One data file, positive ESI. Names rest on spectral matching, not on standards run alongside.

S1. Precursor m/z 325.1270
strong (>30%): 62.0602 69.0699 [C5H9+] 89.1071 93.0698 [C7H9+] 97.0647 [C6H9O+] 114.0912 115.0752 [C6H11O2+] 139.0750 [C8H11O2+] 157.0856 [C8H13O3+] 167.0336 [C8H7O4+] 193.0493 [C10H9O4+] 195.0287 [C9H7O5+]
medium (5-30%): 57.0337 [C3H5O+] 71.0492 [C4H7O+] 72.0807 88.0755 95.0852 [C7H11+] 111.0802 [C7H11O+] 123.0437 [C7H7O2+] 221.0749 276.9951 325.1263 [C16H21O7+ precursor]
Result: Ion C16H21O7+, likely [M+H]+ of C16H20O7; structure open. RT 2.1 min.
Structure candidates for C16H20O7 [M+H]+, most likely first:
- CC1CCC(O)C(O)CC(=O)c2c(O)cc(O)cc2CC(=O)O1: 0.13
- CC(O)CC1CC(O)CC(=O)c2c(O)cc(O)cc2CC(=O)O1 (in silico): 0.04
- not listed: 0.83

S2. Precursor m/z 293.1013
strong (>30%): 257.0804 [C15H13O4+] 275.0908 [C15H15O5+]
medium (5-30%): 153.0544 177.0911 201.0904 [C13H13O2+] 229.0860 [C14H13O3+] 231.1010 [C14H15O3+] 239.0697 [C15H11O3+] 258.0841 270.0411 275.1268 288.0526 293.1020 [C15H17O6+ precursor]
weak (<5%): 95.0853 176.0652 195.1013 203.1058 [C13H15O2+] 211.0747 [C14H11O2+] 213.0910 [C14H13O2+] 247.0952 252.0845 276.0927
Result: Level 3: C15H16O6 | [M+H]+ | Altenuene or isomer | OC1C=C2c3cc(OC)cc(O)c3C(=O)OC2(C)CC1O. (Organoheterocyclic compounds > Benzopyrans). RT 2.0 min.

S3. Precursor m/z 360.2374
strong (>30%): 116.1068 [C6H14NO+] 360.2375 [C18H34NO6+ precursor]
medium (5-30%): 76.0756 [C3H10NO+] 81.0697 [C6H9+] 84.0806 [C5H10N+] 123.1166 [C9H15+] 216.1226 [C10H18NO4+]
weak (<5%): 59.0492 73.0283 74.0963 95.0854 101.0233 102.0913 117.1103 124.1205 142.1227 [C8H16NO+] 145.0492 [C6H9O4+] 146.0979 159.0649 176.0914 198.1851
Result: Ion C18H34NO6+, likely [M+H]+ of C18H33NO6; structure open. RT 2.1 min.

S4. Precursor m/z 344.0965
strong (>30%): 81.0335 [C5H5O+] 109.0283 [C6H5O2+] 155.0336 [C7H7O4+]
medium (5-30%): 127.0388 [C6H7O3+] 128.1069 137.0233 [C7H5O3+] 173.0437 [C7H9O5+] 344.0973 [C14H18NO9+ precursor]
weak (<5%): 53.0389 72.0806 81.0697 85.0285 109.1014 123.0439 130.0861 133.1011 182.0804 235.0594 263.0554 303.0135 327.0683 327.1949
Result: The ion is C14H18NO9+. RT 2.1 min.

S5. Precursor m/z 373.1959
strong (>30%): 225.1593 [C12H21N2O2+] 373.1967 [C17H29N2O7+ precursor]
medium (5-30%): 72.0807 [C4H10N+] 84.0806 [C5H10N+] 98.0963 [C6H12N+] 101.0596 [C5H9O2+] 111.0439 [C6H7O2+] 129.0545 [C6H9O3+] 147.0650 [C6H11O4+] 153.0539 [C8H9O3+] 179.1540 [C11H19N2+] 200.1279 [C10H18NO3+] 218.1383 [C10H20NO4+] 228.1230 [C11H18NO4+] 231.1011 [C14H15O3+] 246.1337 [C11H20NO5+] 253.1541 [C13H21N2O3+] 265.1557 327.1903 [C16H27N2O5+] 345.2014 [C16H29N2O6+] 355.1865 [C17H27N2O6+]
weak (<5%): 198.1129 [C10H16NO3+]
Result: Ion C17H29N2O7+, likely [M+H]+ of C17H28N2O7; structure open. RT 2.0 min.

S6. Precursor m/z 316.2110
strong (>30%): 102.0911 [C5H12NO+] 316.2109 [C16H30NO5+ precursor]
medium (5-30%): 62.0602 [C2H8NO+] 123.1166 [C9H15+]
weak (<5%): 81.0697 [C6H9+] 84.0806 103.0944 115.0387 124.1198 128.1068 133.0493 184.1691
Result: Ion C16H30NO5+, likely [M+H]+ of C16H29NO5; structure open. Likely class: Fatty Acyls. RT 2.1 min.
Structure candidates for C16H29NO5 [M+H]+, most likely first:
- COC(=O)CCC(=O)OCCN1C(C)(C)CC(O)CC1(C)C: 0.11
- CC1(C)CC(OC(=O)CCCC(=O)O)CC(C)(C)N1CCO (in silico): 0.03
- COC(=O)CCC(=O)OC1CC(C)(C)N(CCO)C(C)(C)C1 (in silico): 0.03
- not listed: 0.83

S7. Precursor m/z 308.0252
strong (>30%): 186.0216 [C7H8NO3S+]
medium (5-30%): 78.9670 [CH3S2+] 84.0442 [C4H6NO+] 90.9669 [C2H3S2+] 106.9617 [C2H3OS2+] 124.9725 [C2H5O2S2+] 134.9566 [C3H3O2S2+] 140.0162 [C6H6NOS+] 152.9671 [C3H5O3S2+] 158.0267 [C6H8NO2S+] 224.9886 [C6H9O5S2+] 262.0201 [C9H12NO4S2+]
weak (<5%): 69.0700 86.0963 112.0211 146.0596 165.0654 187.0252 276.9945 284.0190 286.0860 308.0256 [C10H14NO6S2+ precursor]
Result: Tentative composition C10H14NO6S2+. RT 2.1 min.

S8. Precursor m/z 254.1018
strong (>30%): 122.0597 [C7H8NO+] 180.1013 [C10H14NO2+] 208.0957 [C11H14NO3+] 212.1274 219.0642 [C12H11O4+] 237.0750 [C12H13O5+]
medium (5-30%): 81.0332 [C5H5O+] 94.0649 [C6H8N+] 108.0440 [C6H6NO+] 120.0804 [C8H10N+] 140.0700 [C7H10NO2+] 150.0908 [C9H12NO+] 153.0654 162.0910 [C10H12NO+] 177.1024 195.1143 209.1156 218.0800 [C12H12NO3+] 226.0169 235.0935 236.0921 [C12H14NO4+] 237.1244
Result: The ion is C12H16NO5+. RT 2.1 min.

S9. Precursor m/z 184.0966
strong (>30%): 125.0595 [C7H9O2+] 139.0751 [C8H11O2+] 167.0700 [C9H11O3+] 184.0964 [C9H14NO3+ precursor]
medium (5-30%): 67.0542 [C5H7+] 79.0541 [C6H7+] 81.0698 [C6H9+] 84.9596 85.0282 [C4H5O2+] 93.0697 [C7H9+] 95.0854 [C7H11+] 97.0647 [C6H9O+] 111.0802 [C7H11O+] 121.0647 [C8H9O+] 121.1010 123.0802 [C8H11O+] 123.1166 124.0755 [C7H10NO+] 143.9966 166.0495 166.0855 [C9H12NO2+] 167.1063
Result: The ion is C9H14NO3+. RT 2.2 min.

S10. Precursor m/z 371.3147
strong (>30%): 101.0596 [C5H9O2+] 111.0439 [C6H7O2+] 129.0544 [C6H9O3+] 147.0649 [C6H11O4+]
medium (5-30%): 55.0544 [C4H7+] 57.0701 [C4H9+] 71.0855 [C5H11+] 97.1011 123.0802
weak (<5%): 69.0698 [C5H9+] 83.0488 113.0597 130.0577 141.0655 141.0906 142.0861 153.0544 161.0914 165.1271 186.0754 331.0361 335.1960
Result: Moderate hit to Di(2-ethylhexyl) adipate, O=C(CCCCC(=O)OCC(CC)CCCC)OCC(CC)CCCC; C22H42O4 as [M+H]+. The formula is firmer than the structure. Compound class: Fatty Acyls. RT 2.0 min.

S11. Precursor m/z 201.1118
strong (>30%): 79.0541 [C6H7+] 137.0958 [C9H13O+] 165.0907 [C10H13O2+] 183.1014 [C10H15O3+] 201.1115 [C10H17O4+ precursor]
medium (5-30%): 93.0697 [C7H9+] 95.0853 [C7H11+] 97.0646 [C6H9O+] 109.1010 [C8H13+] 119.0853 [C9H11+] 121.0645 [C8H9O+] 121.1009 [C9H13+] 123.0437 [C7H7O2+] 123.0802 [C8H11O+] 131.9740 139.0750 [C8H11O2+] 147.0801 [C10H11O+] 149.9845 156.0473 159.9692 177.9796 185.0805 [C9H13O4+]
Result: The ion is C10H17O4+. RT 2.1 min.

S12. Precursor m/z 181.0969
strong (>30%): 181.0970 [C9H13N2O2+ precursor]
medium (5-30%): 135.0913 [C8H11N2+] 163.0863 [C9H11N2O+]
weak (<5%): 68.0494 [C4H6N+] 79.0541 [C6H7+] 86.0962 93.0698 [C7H9+] 95.0490 [C6H7O+] 107.0853 [C8H11+] 111.9681 120.0440 [C7H6NO+] 121.0646 [C8H9O+] 121.1010 129.9786 135.0803 136.1000 [C8H12N2+•] 139.0388 151.0725 162.0539 163.0389 164.0697 [C9H10NO2+] 164.0900
Result: The ion is C9H13N2O2+. RT 2.2 min.

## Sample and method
Source: Alternaria
Mass spectrometer: Q Exactive
Sample: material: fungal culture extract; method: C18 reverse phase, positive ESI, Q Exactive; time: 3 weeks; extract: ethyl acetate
Project: Chemical and Genetic Fungal Diversity
Repository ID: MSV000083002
